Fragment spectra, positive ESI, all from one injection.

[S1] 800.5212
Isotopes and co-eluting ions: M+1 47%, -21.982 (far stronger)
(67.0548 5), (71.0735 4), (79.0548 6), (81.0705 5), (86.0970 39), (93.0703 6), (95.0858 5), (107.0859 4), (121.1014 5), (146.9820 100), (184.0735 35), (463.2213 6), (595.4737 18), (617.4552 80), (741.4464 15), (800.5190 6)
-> Ion C44H76NNaO8P+, likely [M+Na]+ of C44H76NO8P; structure open. RT 7.9 min.
Assigned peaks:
- 800.5190 = C44H76NNaO8P+ (precursor)
- 146.9820 = C2H5NaO4P+
- 121.1014 = C9H13+
- 107.0859 = C8H11+
- 95.0858 = C7H11+
- 93.0703 = C7H9+
- 86.0970 = C5H12N+
- 81.0705 = C6H9+
- 79.0548 = C6H7+
- 67.0548 = C5H7+

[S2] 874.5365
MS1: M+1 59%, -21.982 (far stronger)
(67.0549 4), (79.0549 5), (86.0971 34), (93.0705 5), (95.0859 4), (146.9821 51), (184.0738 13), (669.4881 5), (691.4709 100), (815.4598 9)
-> [M+Na]+ of PC 42:11, C50H78NO8P. RT 8.0 min.
Assigned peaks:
- 146.9821 = C2H5NaO4P+
- 95.0859 = C7H11+
- 93.0705 = C7H9+
- 86.0971 = C5H12N+
- 79.0549 = C6H7+
- 67.0549 = C5H7+

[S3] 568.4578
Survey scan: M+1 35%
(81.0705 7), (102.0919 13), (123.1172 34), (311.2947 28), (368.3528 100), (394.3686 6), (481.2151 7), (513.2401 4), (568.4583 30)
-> The ion is C33H62NO6+. RT 8.0 min.
Assigned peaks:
- 568.4583 = C33H62NO6+ (precursor)
- 394.3686 = C25H48NO2+
- 368.3528 = C23H46NO2+
- 311.2947 = C20H39O2+
- 123.1172 = C9H15+
- 102.0919 = C5H12NO+
- 81.0705 = C6H9+

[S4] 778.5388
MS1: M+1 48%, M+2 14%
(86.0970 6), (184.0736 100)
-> Ion C44H77NO8P+, likely [M+H]+ of C44H76NO8P; structure open. Class: Glycerophospholipids. RT 8.1 min.
Assigned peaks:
- 184.0736 = C5H15NO4P+
- 86.0970 = C5H12N+

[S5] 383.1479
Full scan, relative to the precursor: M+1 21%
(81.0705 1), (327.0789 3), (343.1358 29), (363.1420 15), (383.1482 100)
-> Unassigned. RT 8.1 min.

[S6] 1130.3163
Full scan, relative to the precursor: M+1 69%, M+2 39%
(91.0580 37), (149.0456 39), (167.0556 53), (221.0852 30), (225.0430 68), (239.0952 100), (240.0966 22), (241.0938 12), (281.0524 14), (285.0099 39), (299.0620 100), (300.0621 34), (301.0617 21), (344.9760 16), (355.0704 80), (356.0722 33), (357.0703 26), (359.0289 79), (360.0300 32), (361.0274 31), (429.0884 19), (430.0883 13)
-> Not annotated. RT 8.2 min.

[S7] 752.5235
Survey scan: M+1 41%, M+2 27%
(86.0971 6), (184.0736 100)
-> [M+H]+ of PC 34:5, C42H74NO8P. RT 8.2 min.
Assigned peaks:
- 184.0736 = C5H15NO4P+
- 86.0971 = C5H12N+

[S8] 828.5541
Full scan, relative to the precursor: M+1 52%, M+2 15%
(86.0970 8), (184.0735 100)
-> Fragments are those of a phosphatidylcholine. Mass fits PC 40:9, C48H78NO8P, as [M+H]+. RT 8.2 min.
Assigned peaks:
- 184.0735 = C5H15NO4P+
- 86.0970 = C5H12N+

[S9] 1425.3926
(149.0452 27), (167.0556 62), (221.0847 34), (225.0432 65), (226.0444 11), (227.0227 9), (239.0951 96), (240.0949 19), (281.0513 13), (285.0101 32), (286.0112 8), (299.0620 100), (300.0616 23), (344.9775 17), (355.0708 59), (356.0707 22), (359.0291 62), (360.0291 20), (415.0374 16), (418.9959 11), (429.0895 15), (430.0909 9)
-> Unassigned. RT 8.3 min.

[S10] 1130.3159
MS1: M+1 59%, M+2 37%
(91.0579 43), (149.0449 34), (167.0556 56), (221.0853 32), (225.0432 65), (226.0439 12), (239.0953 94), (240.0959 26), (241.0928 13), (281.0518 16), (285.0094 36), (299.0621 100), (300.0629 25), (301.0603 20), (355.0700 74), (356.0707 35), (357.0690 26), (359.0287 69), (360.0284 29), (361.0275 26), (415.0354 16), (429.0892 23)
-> No confident match or formula. RT 8.4 min.

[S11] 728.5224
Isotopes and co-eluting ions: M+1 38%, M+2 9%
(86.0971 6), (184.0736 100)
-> [M+H]+ of PC 32:3, C40H74NO8P. RT 8.4 min.
Assigned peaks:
- 184.0736 = C5H15NO4P+
- 86.0971 = C5H12N+

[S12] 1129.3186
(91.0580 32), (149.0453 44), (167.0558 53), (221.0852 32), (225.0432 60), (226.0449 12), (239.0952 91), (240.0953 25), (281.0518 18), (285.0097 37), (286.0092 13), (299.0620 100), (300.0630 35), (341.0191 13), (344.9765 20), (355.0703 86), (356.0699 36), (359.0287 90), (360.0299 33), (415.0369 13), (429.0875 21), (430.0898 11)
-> No confident match or formula. RT 8.4 min.

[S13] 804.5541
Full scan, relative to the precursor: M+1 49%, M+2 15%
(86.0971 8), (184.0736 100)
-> Ion C46H79NO8P+, likely [M+H]+ of C46H78NO8P; structure open. RT 8.5 min.
Assigned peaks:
- 184.0736 = C5H15NO4P+
- 86.0971 = C5H12N+

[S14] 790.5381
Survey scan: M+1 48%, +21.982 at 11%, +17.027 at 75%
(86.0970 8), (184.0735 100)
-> Tentative composition C45H77NO8P+. RT 8.6 min.
Assigned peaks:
- 184.0735 = C5H15NO4P+
- 86.0970 = C5H12N+

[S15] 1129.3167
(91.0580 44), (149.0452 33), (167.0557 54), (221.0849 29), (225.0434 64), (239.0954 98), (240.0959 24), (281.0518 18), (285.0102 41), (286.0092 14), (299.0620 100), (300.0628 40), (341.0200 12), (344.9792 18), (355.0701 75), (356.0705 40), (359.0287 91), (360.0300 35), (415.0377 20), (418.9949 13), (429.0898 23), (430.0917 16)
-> Unknown. RT 8.6 min.

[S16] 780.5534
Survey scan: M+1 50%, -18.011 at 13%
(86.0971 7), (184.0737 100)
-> phosphatidylcholine; PC 36:5; C44H78NO8P; [M+H]+. RT 8.6 min.
Assigned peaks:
- 184.0737 = C5H15NO4P+
- 86.0971 = C5H12N+

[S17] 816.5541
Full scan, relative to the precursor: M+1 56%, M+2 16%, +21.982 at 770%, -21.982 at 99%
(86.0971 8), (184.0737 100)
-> The ion is C45H80NNaO8P+. Another ion of the same compound would help confirm this. RT 8.6 min.
Assigned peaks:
- 86.0971 = C5H12N+

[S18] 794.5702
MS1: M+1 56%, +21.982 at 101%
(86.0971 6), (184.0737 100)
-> The ion is C45H81NO8P+. RT 8.6 min.
Assigned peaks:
- 184.0737 = C5H15NO4P+
- 86.0971 = C5H12N+

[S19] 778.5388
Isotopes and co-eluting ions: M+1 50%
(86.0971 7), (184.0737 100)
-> Ion C44H77NO8P+, likely [M+H]+ of C44H76NO8P; structure open. Class: Glycerophospholipids. RT 8.7 min.
Assigned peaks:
- 184.0737 = C5H15NO4P+
- 86.0971 = C5H12N+

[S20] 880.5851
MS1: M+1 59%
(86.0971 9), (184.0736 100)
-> Fragments are those of a phosphatidylcholine. Mass fits PC 44:11, C52H82NO8P, as [M+H]+. RT 8.7 min.
Assigned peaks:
- 184.0736 = C5H15NO4P+
- 86.0971 = C5H12N+

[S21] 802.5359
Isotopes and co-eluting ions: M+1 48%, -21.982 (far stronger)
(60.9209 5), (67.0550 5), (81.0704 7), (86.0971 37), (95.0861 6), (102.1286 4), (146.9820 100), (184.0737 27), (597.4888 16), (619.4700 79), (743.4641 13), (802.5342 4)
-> [M+Na]+ of PC 36:5, C44H78NO8P. RT 8.7 min.
Assigned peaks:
- 802.5342 = C44H78NNaO8P+ (precursor)
- 743.4641 = C41H69NaO8P+ loss of C3H9N
- 146.9820 = C2H5NaO4P+
- 102.1286 = C6H16N+
- 95.0861 = C7H11+
- 86.0971 = C5H12N+
- 81.0704 = C6H9+
- 67.0550 = C5H7+

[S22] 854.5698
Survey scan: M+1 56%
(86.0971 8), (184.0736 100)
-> [M+H]+ of PC 42:10, C50H80NO8P. RT 8.7 min.
Assigned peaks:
- 184.0736 = C5H15NO4P+
- 86.0971 = C5H12N+

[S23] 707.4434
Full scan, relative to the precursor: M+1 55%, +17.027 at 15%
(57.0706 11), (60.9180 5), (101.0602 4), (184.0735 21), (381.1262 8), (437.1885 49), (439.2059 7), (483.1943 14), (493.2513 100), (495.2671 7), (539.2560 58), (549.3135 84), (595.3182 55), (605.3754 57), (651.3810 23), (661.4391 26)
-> Formula C42H59FN2O6 ([M+H]+), rings plus double bonds: 14. No structure assigned. RT 8.7 min.
Assigned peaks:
- 661.4391 = C41H58FN2O4+ loss of CH2O2
- 651.3810 = C38H52FN2O6+ loss of C4H8
- 595.3182 = C34H44FN2O6+
- 549.3135 = C33H42FN2O4+
- 539.2560 = C30H36FN2O6+
- 495.2671 = C29H36FN2O4+
- 493.2513 = C29H34FN2O4+
- 483.1943 = C26H28FN2O6+
- 439.2059 = C25H28FN2O4+
- 437.1885 = C25H26FN2O4+
- 184.0735 = C9H12O4+•
- 101.0602 = C5H9O2+
- 57.0706 = C4H9+

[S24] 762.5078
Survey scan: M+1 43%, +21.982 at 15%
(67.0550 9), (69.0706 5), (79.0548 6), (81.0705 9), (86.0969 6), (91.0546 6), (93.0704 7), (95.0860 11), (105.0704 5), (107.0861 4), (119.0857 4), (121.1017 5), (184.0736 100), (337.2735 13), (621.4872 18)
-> The ion is C43H73NO8P+. RT 8.8 min.
Assigned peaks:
- 184.0736 = C5H15NO4P+
- 121.1017 = C9H13+
- 119.0857 = C9H11+
- 107.0861 = C8H11+
- 105.0704 = C8H9+
- 95.0860 = C7H11+
- 93.0704 = C7H9+
- 91.0546 = C7H7+
- 86.0969 = C5H12N+
- 81.0705 = C6H9+
- 79.0548 = C6H7+
- 69.0706 = C5H9+
- 67.0550 = C5H7+

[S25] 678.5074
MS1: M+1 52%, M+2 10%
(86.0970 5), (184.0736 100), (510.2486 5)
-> PC 28:0, C36H72NO8P, [M+H]+; phosphatidylcholine by its class-specific fragments. RT 8.8 min.
Assigned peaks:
- 184.0736 = C5H15NO4P+
- 86.0970 = C5H12N+

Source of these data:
Organism: Danio rerio
Mass spectrometer: Thermo Q Exactive HF-X Orbitrap
Material: muscle
Method: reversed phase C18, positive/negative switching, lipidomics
Time: 4 weeks
Genotype: tango2 mutant
Run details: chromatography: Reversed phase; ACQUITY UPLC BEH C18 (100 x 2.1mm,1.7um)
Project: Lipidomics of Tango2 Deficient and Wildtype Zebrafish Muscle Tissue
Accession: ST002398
